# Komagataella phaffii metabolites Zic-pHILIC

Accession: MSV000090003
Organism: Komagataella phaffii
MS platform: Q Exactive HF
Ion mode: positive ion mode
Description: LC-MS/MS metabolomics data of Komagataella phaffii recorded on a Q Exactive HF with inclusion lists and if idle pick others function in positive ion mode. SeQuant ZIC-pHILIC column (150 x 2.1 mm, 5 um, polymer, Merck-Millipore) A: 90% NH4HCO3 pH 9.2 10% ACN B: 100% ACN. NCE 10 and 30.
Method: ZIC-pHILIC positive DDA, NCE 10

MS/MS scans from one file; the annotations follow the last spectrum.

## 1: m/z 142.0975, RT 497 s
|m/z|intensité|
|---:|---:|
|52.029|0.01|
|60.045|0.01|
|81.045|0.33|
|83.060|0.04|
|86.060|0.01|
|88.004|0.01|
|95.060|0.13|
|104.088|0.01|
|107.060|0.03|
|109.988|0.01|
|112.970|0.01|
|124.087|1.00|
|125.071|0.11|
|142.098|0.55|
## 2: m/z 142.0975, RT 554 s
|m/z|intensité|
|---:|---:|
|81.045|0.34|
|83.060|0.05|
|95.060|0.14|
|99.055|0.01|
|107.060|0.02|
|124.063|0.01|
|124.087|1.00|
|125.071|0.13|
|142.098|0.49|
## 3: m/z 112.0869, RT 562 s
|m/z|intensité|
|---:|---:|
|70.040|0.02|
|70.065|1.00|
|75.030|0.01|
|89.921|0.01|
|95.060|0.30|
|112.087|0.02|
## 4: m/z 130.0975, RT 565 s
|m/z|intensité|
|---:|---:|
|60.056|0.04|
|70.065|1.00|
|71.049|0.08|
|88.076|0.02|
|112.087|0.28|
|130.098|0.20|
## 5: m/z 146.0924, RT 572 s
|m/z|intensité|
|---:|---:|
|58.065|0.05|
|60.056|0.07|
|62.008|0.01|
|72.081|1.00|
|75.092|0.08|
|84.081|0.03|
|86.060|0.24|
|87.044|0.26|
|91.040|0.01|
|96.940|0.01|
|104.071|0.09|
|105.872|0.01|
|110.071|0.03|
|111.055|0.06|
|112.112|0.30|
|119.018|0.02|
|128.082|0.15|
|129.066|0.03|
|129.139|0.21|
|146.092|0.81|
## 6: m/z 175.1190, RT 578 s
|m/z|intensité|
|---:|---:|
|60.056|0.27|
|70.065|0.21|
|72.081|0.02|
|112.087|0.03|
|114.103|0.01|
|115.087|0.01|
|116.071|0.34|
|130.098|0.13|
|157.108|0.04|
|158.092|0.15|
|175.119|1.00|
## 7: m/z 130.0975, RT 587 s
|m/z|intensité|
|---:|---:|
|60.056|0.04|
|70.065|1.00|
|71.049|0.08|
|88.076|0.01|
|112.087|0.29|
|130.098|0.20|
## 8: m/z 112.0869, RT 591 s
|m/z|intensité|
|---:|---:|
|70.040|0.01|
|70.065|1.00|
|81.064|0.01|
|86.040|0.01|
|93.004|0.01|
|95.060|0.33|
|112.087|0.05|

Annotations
1 (142.0975): Neutral formula C6H11N3O ([M+H]+); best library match Histidinol, SMILES NC(CO)Cc1cnc[nH]1. Compound class: Organic nitrogen compounds > Organonitrogen compounds.
Fragment ions: 142.098: precursor | 125.071: C6H9N2O+ (loss of NH3) | 124.087: C6H10N3+ (loss of H2O) | 107.060: C6H7N2+ (loss of H2O + NH3) | 95.060: C5H7N2+ (loss of CH5NO) | 83.060: C4H7N2+ (*Cc1cnc[nH]1) | 81.045: C4H5N2+ (*Cc1cnc[nH]1) | 60.045: C2H6NO+ (loss of C4H6N2)
2 (142.0975): [M+H]+ of Histidinol (C6H11N3O); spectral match. NC(CO)Cc1cnc[nH]1. Compound class: Organic nitrogen compounds / Organonitrogen compounds.
Fragment ions: 142.098: precursor | 125.071: C6H9N2O+ (loss of NH3) | 124.087: C6H10N3+ (loss of H2O) | 107.060: C6H7N2+ (loss of H2O + NH3) | 95.060: C5H7N2+ (loss of CH5NO) | 83.060: C4H7N2+ (*Cc1cnc[nH]1) | 81.045: C4H5N2+ (*Cc1cnc[nH]1)
3 (112.0869): The ion is C5H10N3+. Possibly formed in the source.
Fragment ions: 112.087: precursor | 95.060: C5H7N2+ (loss of NH3) | 70.065: C4H8N+ (loss of CH2N2)
4 (130.0975): The ion is C5H12N3O+. Possibly formed in the source. Estimated probability 1.00.
Fragment ions: 130.098: precursor | 112.087: C5H10N3+ (loss of H2O) | 71.049: C4H7O+ (loss of CH5N3) | 70.065: C4H8N+ (loss of CH4N2O)
5 (146.0924): C5H12N3O2+; most likely C5H11N3O2 as [M+H]+. No structure assigned. Likely class: Carboxylic acids and derivatives.
Fragment ions: 146.092: precursor | 128.082: C5H10N3O+ (loss of H2O) | 111.055: C5H7N2O+ (loss of H2O + NH3) | 104.071: C4H10NO2+ (loss of CH2N2) | 87.044: C4H7O2+ (loss of CH5N3) | 86.060: C4H8NO+ (loss of CH4N2O) | 75.092: C3H11N2+ (loss of C2HNO2) | 72.081: C4H10N+ (loss of CH2N2O2) | 58.065: C3H8N+ (loss of C2H4N2O2)
Candidates for C5H11N3O2 [M+H]+, with the chance of each: 0.43 4-guanidinobutanoic acid, NC(N)=NCCCC(=O)O | 0.09 4-(hydrazinylmethylideneamino)butanoic acid, NN=CNCCCC(=O)O | 0.48 other
6 (175.1190): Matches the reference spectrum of Arginine. Formula C6H14N4O2, ion [M+H]+, structure C(CCC(N)C(=O)O)NC(=N)N. Compound class: Organic acids and derivatives > Carboxylic acids and derivatives.
Fragment ions: 175.119: precursor | 158.092: C6H12N3O2+ (loss of NH3) | 157.108: C6H13N4O+ (loss of H2O) | 130.098: C5H12N3O+ (loss of CH3NO) | 116.071: C5H10NO2+ (*CCCC(N)C(=O)O) | 115.087: C5H11N2O+ (loss of CH4N2O) | 114.103: C5H12N3+ (loss of CH3NO2) | 112.087: C5H10N3+ (loss of CH5NO2) | 72.081: C4H10N+ | 70.065: C4H8N+
7 (130.0975): The ion is C5H12N3O+. Possibly formed in the source. Estimated probability 1.00.
Fragment ions: 130.098: precursor | 112.087: C5H10N3+ (loss of H2O) | 71.049: C4H7O+ (loss of CH5N3) | 70.065: C4H8N+ (loss of CH4N2O)
8 (112.0869): The ion is C5H10N3+. Estimated probability 0.99.
Fragment ions: 112.087: precursor | 95.060: C5H7N2+ (loss of NH3) | 70.065: C4H8N+ (loss of CH2N2)
